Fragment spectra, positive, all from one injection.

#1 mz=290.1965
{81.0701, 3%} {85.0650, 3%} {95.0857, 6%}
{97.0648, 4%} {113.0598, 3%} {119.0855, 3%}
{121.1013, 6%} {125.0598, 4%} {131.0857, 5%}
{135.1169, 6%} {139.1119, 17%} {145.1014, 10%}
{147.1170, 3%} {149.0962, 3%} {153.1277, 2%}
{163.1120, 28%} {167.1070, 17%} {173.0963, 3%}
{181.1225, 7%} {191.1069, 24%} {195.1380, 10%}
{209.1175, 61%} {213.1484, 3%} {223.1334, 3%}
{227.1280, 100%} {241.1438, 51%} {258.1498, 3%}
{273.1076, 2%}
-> The ion is C14H28NO5+. Eluted at 8.7 min.
Peaks:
- 95.0857 = C7H11+
- 121.1013 = C9H13+
- 131.0857 = C10H11+
- 135.1169 = C10H15+
- 139.1119 = C9H15O+
- 145.1014 = C11H13+
- 163.1120 = C11H15O+
- 181.1225 = C11H17O2+
- 191.1069 = C12H15O2+ loss of C2H13NO3
- 195.1380 = C12H19O2+ loss of C2H9NO3
- 209.1175 = C12H17O3+ loss of C2H11NO2
- 227.1280 = C12H19O4+ loss of C2H9NO
- 241.1438 = C13H21O4+ loss of CH7NO

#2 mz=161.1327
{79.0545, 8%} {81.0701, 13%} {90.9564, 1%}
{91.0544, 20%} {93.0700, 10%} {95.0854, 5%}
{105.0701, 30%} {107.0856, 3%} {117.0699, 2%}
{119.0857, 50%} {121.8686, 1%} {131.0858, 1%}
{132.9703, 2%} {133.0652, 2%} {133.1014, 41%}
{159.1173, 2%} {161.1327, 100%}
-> The ion is C12H17+. Eluted at 8.4 min.
Peaks:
- 79.0545 = C6H7+ loss of C6H10
- 81.0701 = C6H9+ loss of C6H8
- 91.0544 = C7H7+ loss of C5H10
- 93.0700 = C7H9+ loss of C5H8
- 95.0854 = C7H11+ loss of C5H6
- 105.0701 = C8H9+ loss of C4H8
- 107.0856 = C8H11+ loss of C4H6
- 117.0699 = C9H9+ loss of C3H8
- 119.0857 = C9H11+ loss of C3H6
- 133.1014 = C10H13+ loss of C2H4
- 161.1327 = C12H17+ (precursor)

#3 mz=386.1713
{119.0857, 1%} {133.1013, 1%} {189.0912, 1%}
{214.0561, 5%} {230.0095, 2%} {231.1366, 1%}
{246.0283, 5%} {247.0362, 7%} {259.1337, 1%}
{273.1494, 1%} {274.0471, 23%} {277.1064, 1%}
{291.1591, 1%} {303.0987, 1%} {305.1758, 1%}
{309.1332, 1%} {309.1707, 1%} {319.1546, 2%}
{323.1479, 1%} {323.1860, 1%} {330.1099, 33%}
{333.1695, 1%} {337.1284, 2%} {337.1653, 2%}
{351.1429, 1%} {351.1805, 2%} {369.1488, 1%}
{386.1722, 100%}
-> Unassigned. Eluted at 8.2 min.

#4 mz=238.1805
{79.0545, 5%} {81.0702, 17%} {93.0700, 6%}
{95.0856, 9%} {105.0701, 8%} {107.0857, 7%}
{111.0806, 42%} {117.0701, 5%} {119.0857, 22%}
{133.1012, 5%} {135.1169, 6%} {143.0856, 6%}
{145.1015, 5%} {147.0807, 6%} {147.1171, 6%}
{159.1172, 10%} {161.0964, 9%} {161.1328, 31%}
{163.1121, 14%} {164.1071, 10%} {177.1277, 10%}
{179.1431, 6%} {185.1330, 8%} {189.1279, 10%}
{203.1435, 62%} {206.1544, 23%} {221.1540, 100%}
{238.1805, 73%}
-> The ion is C14H24NO2+. Eluted at 8.4 min.
Peaks:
- 79.0545 = C6H7+
- 81.0702 = C6H9+
- 93.0700 = C7H9+
- 95.0856 = C7H11+
- 105.0701 = C8H9+
- 107.0857 = C8H11+
- 111.0806 = C7H11O+
- 117.0701 = C9H9+
- 119.0857 = C9H11+
- 133.1012 = C10H13+
- 135.1169 = C10H15+
- 143.0856 = C11H11+ loss of C3H13NO2
- 145.1015 = C11H13+ loss of C3H11NO2
- 147.1171 = C11H15+ loss of C3H9NO2
- 159.1172 = C12H15+ loss of C2H9NO2
- 161.0964 = C11H13O+ loss of C3H11NO
- 161.1328 = C12H17+ loss of C2H7NO2
- 163.1121 = C11H15O+ loss of C3H9NO
- 164.1071 = C10H14NO+ loss of C4H10O
- 177.1277 = C12H17O+ loss of C2H7NO
- 179.1431 = C12H19O+ loss of C2H5NO
- 185.1330 = C14H17+ loss of 2 H2O + NH3
- 189.1279 = C13H17O+ loss of CH7NO
- 203.1435 = C14H19O+ loss of H2O + NH3
- 206.1544 = C13H20NO+ loss of CH4O
- 221.1540 = C14H21O2+ loss of NH3
- 238.1805 = C14H24NO2+ (precursor)

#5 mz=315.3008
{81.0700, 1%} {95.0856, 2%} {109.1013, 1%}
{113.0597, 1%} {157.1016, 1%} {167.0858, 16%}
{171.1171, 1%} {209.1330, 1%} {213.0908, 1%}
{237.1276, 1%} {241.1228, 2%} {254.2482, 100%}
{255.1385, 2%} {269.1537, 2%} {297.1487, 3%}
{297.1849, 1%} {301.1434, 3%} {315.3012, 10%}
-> Ion C18H39N2O2+, likely [M+H]+ of C18H38N2O2; structure open. Eluted at 8.8 min.
Peaks:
- 254.2482 = C16H32NO+ loss of C2H7NO
- 315.3012 = C18H39N2O2+ (precursor)

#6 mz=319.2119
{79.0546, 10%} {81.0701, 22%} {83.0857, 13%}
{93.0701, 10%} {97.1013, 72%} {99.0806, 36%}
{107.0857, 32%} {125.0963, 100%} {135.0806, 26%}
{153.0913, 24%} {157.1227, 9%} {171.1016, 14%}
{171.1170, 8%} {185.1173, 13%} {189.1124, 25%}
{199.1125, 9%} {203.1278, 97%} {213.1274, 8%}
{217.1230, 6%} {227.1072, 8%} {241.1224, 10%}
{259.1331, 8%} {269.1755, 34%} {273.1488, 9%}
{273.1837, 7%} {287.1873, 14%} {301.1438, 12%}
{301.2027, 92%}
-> Ion C16H31O6+, likely [M+H]+ of C16H30O6; structure open. Class: Fatty Acyls. Eluted at 7.9 min.
Peaks:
- 79.0546 = C6H7+
- 81.0701 = C6H9+
- 83.0857 = C6H11+
- 93.0701 = C7H9+
- 97.1013 = C7H13+
- 99.0806 = C6H11O+
- 107.0857 = C8H11+
- 125.0963 = C8H13O+
- 135.0806 = C9H11O+
- 153.0913 = C9H13O2+
- 157.1227 = C9H17O2+
- 171.1016 = C9H15O3+
- 171.1170 = C13H15+
- 185.1173 = C10H17O3+
- 189.1124 = C9H17O4+
- 203.1278 = C10H19O4+
- 217.1230 = C14H17O2+
- 269.1755 = C15H25O4+ loss of CH6O2

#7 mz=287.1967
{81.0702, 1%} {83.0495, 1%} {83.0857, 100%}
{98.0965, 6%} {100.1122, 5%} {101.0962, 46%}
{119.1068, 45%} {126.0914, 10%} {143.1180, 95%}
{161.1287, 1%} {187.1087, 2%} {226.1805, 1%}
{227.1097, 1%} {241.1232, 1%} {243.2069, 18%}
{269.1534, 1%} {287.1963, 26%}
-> Ion C14H27N2O4+, likely [M+H]+ of C14H26N2O4; structure open. Eluted at 7.2 min.
Peaks:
- 83.0857 = C6H11+
- 98.0965 = C6H12N+
- 100.1122 = C6H14N+
- 101.0962 = C6H13O+
- 119.1068 = C6H15O2+
- 126.0914 = C7H12NO+
- 143.1180 = C7H15N2O+
- 243.2069 = C13H27N2O2+ loss of CO2
- 287.1963 = C14H27N2O4+ (precursor)

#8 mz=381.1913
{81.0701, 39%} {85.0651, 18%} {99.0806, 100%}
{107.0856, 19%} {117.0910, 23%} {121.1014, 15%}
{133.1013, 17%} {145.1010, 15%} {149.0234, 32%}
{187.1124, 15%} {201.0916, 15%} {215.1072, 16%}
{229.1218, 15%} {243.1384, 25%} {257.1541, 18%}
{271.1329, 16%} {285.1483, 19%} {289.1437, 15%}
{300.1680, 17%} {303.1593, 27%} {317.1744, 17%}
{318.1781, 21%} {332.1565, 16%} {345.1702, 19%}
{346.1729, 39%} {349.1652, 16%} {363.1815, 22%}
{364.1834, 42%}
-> The ion is C20H29O7+. Another ion of the same compound would help confirm this. Eluted at 7.9 min.
Peaks:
- 81.0701 = C6H9+
- 85.0651 = C5H9O+
- 99.0806 = C6H11O+
- 107.0856 = C8H11+
- 117.0910 = C6H13O2+
- 121.1014 = C9H13+
- 133.1013 = C10H13+
- 145.1010 = C11H13+
- 149.0234 = C8H5O3+
- 187.1124 = C13H15O+
- 201.0916 = C13H13O2+
- 215.1072 = C14H15O2+
- 229.1218 = C15H17O2+
- 243.1384 = C16H19O2+
- 257.1541 = C17H21O2+
- 271.1329 = C17H19O3+
- 285.1483 = C18H21O3+ loss of C2H8O4
- 289.1437 = C17H21O4+ loss of C3H8O3
- 303.1593 = C18H23O4+ loss of C2H6O3
- 317.1744 = C19H25O4+ loss of CH2O2 + H2O
- 345.1702 = C20H25O5+ loss of 2 H2O
- 349.1652 = C19H25O6+ loss of CH4O
- 363.1815 = C20H27O6+ loss of H2O

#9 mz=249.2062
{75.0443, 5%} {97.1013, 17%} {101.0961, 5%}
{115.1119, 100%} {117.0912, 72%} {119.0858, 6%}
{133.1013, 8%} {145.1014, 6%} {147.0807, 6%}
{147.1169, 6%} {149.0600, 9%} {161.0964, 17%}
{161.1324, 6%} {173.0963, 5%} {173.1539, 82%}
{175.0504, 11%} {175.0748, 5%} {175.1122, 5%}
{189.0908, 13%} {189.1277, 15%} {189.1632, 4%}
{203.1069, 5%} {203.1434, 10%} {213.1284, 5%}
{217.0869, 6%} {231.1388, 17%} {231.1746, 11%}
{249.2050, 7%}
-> Ion C13H29O4+, likely [M+H]+ of C13H28O4; structure open. Class: Organooxygen compounds. Eluted at 8.0 min.
Peaks:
- 75.0443 = C3H7O2+
- 97.1013 = C7H13+
- 101.0961 = C6H13O+
- 115.1119 = C7H15O+
- 117.0912 = C6H13O2+
- 119.0858 = C9H11+
- 133.1013 = C10H13+
- 147.1169 = C11H15+
- 161.1324 = C12H17+ loss of CH12O4
- 173.1539 = C10H21O2+ loss of C3H8O2
- 249.2050 = C13H29O4+ (precursor)

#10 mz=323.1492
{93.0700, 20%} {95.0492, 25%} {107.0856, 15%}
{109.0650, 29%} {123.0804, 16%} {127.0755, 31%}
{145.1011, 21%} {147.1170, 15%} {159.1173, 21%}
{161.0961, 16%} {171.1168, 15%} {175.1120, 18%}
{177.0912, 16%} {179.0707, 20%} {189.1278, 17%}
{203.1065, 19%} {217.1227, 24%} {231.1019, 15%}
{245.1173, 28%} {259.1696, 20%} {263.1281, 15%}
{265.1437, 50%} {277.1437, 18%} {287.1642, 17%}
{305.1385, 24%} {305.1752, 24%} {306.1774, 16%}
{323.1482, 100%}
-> Ion C17H23O6+, likely [M+H]+ of C17H22O6; structure open. Eluted at 7.5 min.
Peaks:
- 93.0700 = C7H9+
- 95.0492 = C6H7O+
- 107.0856 = C8H11+
- 109.0650 = C7H9O+
- 123.0804 = C8H11O+
- 127.0755 = C7H11O2+
- 145.1011 = C11H13+
- 147.1170 = C11H15+
- 159.1173 = C12H15+
- 161.0961 = C11H13O+
- 171.1168 = C13H15+
- 175.1120 = C12H15O+
- 177.0912 = C11H13O2+
- 179.0707 = C10H11O3+
- 189.1278 = C13H17O+
- 203.1065 = C13H15O2+
- 217.1227 = C14H17O2+
- 231.1019 = C14H15O3+ loss of C3H8O3
- 245.1173 = C15H17O3+ loss of C2H6O3
- 263.1281 = C15H19O4+ loss of C2H4O2
- 265.1437 = C15H21O4+ loss of C2H2O2
- 277.1437 = C16H21O4+ loss of CH2O2
- 305.1385 = C17H21O5+ loss of H2O
- 323.1482 = C17H23O6+ (precursor)

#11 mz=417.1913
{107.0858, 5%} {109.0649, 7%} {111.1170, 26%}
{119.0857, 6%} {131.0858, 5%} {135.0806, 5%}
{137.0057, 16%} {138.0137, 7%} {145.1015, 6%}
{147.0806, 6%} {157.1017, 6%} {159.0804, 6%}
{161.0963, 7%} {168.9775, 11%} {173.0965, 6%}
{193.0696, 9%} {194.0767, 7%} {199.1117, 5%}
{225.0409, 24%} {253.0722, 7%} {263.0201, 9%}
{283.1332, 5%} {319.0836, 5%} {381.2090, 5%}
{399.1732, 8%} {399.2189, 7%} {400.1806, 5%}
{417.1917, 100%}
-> The ion is C23H29O7+. May be an in-source fragment. Eluted at 8.0 min.
Peaks:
- 107.0858 = C8H11+
- 109.0649 = C7H9O+
- 111.1170 = C8H15+
- 119.0857 = C9H11+
- 131.0858 = C10H11+
- 135.0806 = C9H11O+
- 145.1015 = C11H13+
- 147.0806 = C10H11O+
- 157.1017 = C12H13+
- 159.0804 = C11H11O+
- 161.0963 = C11H13O+
- 173.0965 = C12H13O+
- 199.1117 = C14H15O+
- 283.1332 = C18H19O3+
- 417.1917 = C23H29O7+ (precursor)

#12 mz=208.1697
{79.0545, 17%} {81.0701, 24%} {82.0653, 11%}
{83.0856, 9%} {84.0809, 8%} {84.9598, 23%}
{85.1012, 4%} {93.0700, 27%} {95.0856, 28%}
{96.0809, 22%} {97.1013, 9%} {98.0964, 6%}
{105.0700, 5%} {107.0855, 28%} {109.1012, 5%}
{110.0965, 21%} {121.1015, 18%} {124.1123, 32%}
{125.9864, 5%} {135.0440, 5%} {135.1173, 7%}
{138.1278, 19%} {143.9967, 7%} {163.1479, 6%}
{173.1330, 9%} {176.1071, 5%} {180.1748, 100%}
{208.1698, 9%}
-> The ion is C13H22NO+. Eluted at 7.2 min.
Peaks:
- 79.0545 = C6H7+
- 81.0701 = C6H9+
- 82.0653 = C5H8N+
- 83.0856 = C6H11+
- 84.0809 = C5H10N+
- 85.1012 = C6H13+
- 93.0700 = C7H9+
- 95.0856 = C7H11+
- 96.0809 = C6H10N+
- 97.1013 = C7H13+
- 98.0964 = C6H12N+
- 105.0700 = C8H9+
- 107.0855 = C8H11+
- 109.1012 = C8H13+ loss of C5H9NO
- 110.0965 = C7H12N+ loss of C6H10O
- 121.1015 = C9H13+ loss of C4H9NO
- 124.1123 = C8H14N+ loss of C5H8O
- 135.1173 = C10H15+ loss of C3H7NO
- 138.1278 = C9H16N+ loss of C4H6O
- 163.1479 = C12H19+ loss of CH3NO
- 173.1330 = C13H17+ loss of H2O + NH3
- 180.1748 = C12H22N+ loss of CO
- 208.1698 = C13H22NO+ (precursor)
Ranked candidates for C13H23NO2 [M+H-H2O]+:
- 12-cyanododecanoic acid, N#CCCCCCCCCCCCC(=O)O: 0.22
- something else: 0.78

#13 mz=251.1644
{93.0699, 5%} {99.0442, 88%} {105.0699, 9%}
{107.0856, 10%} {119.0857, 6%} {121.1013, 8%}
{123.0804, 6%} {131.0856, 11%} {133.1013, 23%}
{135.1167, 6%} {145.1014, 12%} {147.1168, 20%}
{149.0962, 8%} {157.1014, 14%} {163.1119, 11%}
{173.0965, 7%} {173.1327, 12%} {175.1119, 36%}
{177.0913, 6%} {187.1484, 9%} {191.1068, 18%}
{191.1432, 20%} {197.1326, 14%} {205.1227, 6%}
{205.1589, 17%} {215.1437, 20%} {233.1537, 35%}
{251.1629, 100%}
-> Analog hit: Damsin | C=C1C(=O)OC2C1CCC(C)C1CCC(=O)C12C | [M+H]+ | delta +2.0157 | +H2. That gives C15H22O3 ([M+H]+). The formula is firmer than the structure. Eluted at 8.1 min.
Peaks:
- 93.0699 = C7H9+
- 105.0699 = C8H9+
- 107.0856 = C8H11+
- 119.0857 = C9H11+
- 121.1013 = C9H13+
- 123.0804 = C8H11O+
- 131.0856 = C10H11+
- 133.1013 = C10H13+
- 135.1167 = C10H15+
- 145.1014 = C11H13+
- 147.1168 = C11H15+
- 149.0962 = C10H13O+
- 157.1014 = C12H13+ loss of C3H10O3
- 163.1119 = C11H15O+ loss of C4H8O2
- 173.0965 = C12H13O+ loss of C3H10O2
- 173.1327 = C13H17+ loss of C2H6O3
- 175.1119 = C12H15O+ loss of C3H8O2
- 177.0913 = C11H13O2+ loss of C4H10O
- 187.1484 = C14H19+ loss of CH2O2 + H2O
- 191.1068 = C12H15O2+ loss of C3H8O
- 191.1432 = C13H19O+ loss of C2H4O2
- 197.1326 = C15H17+ loss of 3 H2O
- 205.1589 = C14H21O+ loss of CH2O2
- 215.1437 = C15H19O+ loss of 2 H2O
- 233.1537 = C15H21O2+ loss of H2O
- 251.1629 = C15H23O3+ (precursor)

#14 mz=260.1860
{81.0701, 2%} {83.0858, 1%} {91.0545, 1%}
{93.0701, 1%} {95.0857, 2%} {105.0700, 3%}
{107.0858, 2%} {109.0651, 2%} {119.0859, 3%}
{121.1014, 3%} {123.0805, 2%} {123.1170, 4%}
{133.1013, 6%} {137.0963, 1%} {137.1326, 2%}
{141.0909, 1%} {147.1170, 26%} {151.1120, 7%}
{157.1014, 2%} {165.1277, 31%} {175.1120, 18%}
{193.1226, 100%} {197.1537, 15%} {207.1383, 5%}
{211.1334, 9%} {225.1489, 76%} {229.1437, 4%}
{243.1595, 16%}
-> The ion is C13H26NO4+. Eluted at 8.7 min.
Peaks:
- 123.1170 = C9H15+
- 133.1013 = C10H13+
- 147.1170 = C11H15+
- 151.1120 = C10H15O+
- 165.1277 = C11H17O+ loss of C2H9NO3
- 175.1120 = C12H15O+ loss of CH11NO3
- 193.1226 = C12H17O2+ loss of CH9NO2
- 197.1537 = C12H21O2+ loss of CH5NO2
- 207.1383 = C13H19O2+ loss of 2 H2O + NH3
- 211.1334 = C12H19O3+ loss of CH7NO
- 225.1489 = C13H21O3+ loss of H2O + NH3
- 243.1595 = C13H23O4+ loss of NH3

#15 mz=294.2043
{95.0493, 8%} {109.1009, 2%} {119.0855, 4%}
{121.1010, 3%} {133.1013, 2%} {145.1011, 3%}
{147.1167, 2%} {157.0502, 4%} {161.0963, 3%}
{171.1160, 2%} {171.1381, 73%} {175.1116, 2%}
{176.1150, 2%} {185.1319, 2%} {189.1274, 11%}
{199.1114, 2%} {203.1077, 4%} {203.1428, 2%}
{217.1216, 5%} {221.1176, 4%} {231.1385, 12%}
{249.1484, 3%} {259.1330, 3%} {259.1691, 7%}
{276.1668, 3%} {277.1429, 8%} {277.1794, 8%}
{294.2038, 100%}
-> Ion C15H29NNaO3+, likely [M+Na]+ of C15H29NO3; structure open. Another ion of the same compound would help confirm this. Eluted at 8.6 min.
Peaks:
- 95.0493 = C6H7O+
- 119.0855 = C9H11+
- 121.1010 = C9H13+
- 171.1381 = C10H19O2+
- 189.1274 = C13H17O+
- 294.2038 = C15H29NNaO3+ (precursor)

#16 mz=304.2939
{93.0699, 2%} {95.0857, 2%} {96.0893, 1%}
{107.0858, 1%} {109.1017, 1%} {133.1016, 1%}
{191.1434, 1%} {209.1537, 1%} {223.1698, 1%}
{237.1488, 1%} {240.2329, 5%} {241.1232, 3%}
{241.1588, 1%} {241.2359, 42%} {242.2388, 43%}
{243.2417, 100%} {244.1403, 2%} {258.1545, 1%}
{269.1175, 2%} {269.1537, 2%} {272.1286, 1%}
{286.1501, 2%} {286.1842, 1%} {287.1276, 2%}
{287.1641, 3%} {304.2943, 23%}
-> Unassigned. Eluted at 8.2 min.

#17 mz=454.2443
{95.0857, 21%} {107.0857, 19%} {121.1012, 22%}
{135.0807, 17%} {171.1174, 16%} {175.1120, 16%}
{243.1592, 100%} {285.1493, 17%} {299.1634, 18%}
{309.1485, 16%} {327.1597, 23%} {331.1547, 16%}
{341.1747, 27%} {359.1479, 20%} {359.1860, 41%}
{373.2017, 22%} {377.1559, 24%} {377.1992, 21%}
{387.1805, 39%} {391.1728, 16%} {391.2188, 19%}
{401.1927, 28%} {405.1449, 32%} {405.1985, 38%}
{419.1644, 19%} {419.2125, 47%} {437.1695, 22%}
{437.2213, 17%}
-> Ion C23H36NO8+, likely [M+NH4]+ of C23H32O8; structure open. Eluted at 8.4 min.
Peaks:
- 95.0857 = C7H11+
- 107.0857 = C8H11+
- 121.1012 = C9H13+
- 135.0807 = C9H11O+
- 171.1174 = C13H15+
- 175.1120 = C12H15O+
- 243.1592 = C13H23O4+
- 309.1485 = C20H21O3+
- 327.1597 = C20H23O4+
- 341.1747 = C21H25O4+
- 359.1860 = C21H27O5+ loss of C2H9NO3
- 373.2017 = C22H29O5+ loss of CH7NO3
- 387.1805 = C22H27O6+ loss of CH9NO2

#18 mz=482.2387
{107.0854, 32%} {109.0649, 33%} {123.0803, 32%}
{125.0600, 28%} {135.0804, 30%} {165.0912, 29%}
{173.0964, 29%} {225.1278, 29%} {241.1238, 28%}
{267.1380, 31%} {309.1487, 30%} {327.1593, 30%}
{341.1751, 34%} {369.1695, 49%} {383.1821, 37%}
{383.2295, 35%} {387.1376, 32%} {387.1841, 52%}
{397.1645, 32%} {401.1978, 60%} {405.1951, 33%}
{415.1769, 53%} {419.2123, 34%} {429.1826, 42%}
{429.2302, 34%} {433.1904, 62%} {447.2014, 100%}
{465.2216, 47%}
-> Ion C24H36NO9+, likely [M+NH4]+ of C24H32O9; structure open. Eluted at 7.3 min.
Peaks:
- 107.0854 = C8H11+
- 109.0649 = C7H9O+
- 123.0803 = C8H11O+
- 125.0600 = C7H9O2+
- 135.0804 = C9H11O+
- 165.0912 = C10H13O2+
- 173.0964 = C12H13O+
- 225.1278 = C16H17O+
- 341.1751 = C21H25O4+
- 369.1695 = C22H25O5+
- 397.1645 = C23H25O6+ loss of CH11NO3
- 401.1978 = C23H29O6+ loss of CH7NO3
- 415.1769 = C23H27O7+ loss of CH9NO2
- 447.2014 = C24H31O8+ loss of H2O + NH3

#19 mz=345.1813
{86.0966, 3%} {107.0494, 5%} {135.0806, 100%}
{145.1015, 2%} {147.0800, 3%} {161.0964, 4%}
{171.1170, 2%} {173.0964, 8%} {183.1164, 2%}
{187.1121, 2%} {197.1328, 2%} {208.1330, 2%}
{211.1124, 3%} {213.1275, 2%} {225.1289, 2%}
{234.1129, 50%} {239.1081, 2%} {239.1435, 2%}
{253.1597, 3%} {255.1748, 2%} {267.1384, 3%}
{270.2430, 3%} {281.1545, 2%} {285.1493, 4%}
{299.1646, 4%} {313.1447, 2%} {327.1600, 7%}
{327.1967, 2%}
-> The ion is C19H25N2O4+. Eluted at 8.0 min.
Peaks:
- 107.0494 = C7H7O+
- 135.0806 = C9H11O+
- 173.0964 = C12H13O+
- 234.1129 = C13H16NO3+

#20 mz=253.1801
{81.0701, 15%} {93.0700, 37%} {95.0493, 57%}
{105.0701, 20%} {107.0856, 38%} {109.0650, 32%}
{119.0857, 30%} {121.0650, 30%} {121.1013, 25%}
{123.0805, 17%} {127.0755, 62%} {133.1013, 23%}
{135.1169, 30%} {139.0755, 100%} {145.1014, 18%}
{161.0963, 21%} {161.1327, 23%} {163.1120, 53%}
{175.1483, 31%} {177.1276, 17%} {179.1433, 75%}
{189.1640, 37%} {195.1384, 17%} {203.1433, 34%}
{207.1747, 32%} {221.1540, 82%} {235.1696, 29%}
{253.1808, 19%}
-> The ion is C15H25O3+. Eluted at 8.8 min.
Peaks:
- 81.0701 = C6H9+
- 93.0700 = C7H9+
- 95.0493 = C6H7O+
- 105.0701 = C8H9+
- 107.0856 = C8H11+
- 109.0650 = C7H9O+
- 119.0857 = C9H11+
- 121.0650 = C8H9O+
- 121.1013 = C9H13+
- 123.0805 = C8H11O+
- 127.0755 = C7H11O2+
- 133.1013 = C10H13+
- 135.1169 = C10H15+
- 139.0755 = C8H11O2+
- 161.1327 = C12H17+ loss of C3H8O3
- 163.1120 = C11H15O+ loss of C4H10O2
- 175.1483 = C13H19+ loss of C2H6O3
- 177.1276 = C12H17O+ loss of C3H8O2
- 179.1433 = C12H19O+ loss of C3H6O2
- 189.1640 = C14H21+ loss of CH2O2 + H2O
- 195.1384 = C12H19O2+ loss of C3H6O
- 203.1433 = C14H19O+ loss of CH6O2
- 207.1747 = C14H23O+ loss of CH2O2
- 221.1540 = C14H21O2+ loss of CH4O
- 235.1696 = C15H23O2+ loss of H2O
- 253.1808 = C15H25O3+ (precursor)

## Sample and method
Source given for the study: Ocean Environmental Samples
Instrument: Q Exactive
Run details: method: Q Exactive
Project: 220420 EcoHABMBARI0421 EnvMetabOrbi
Repository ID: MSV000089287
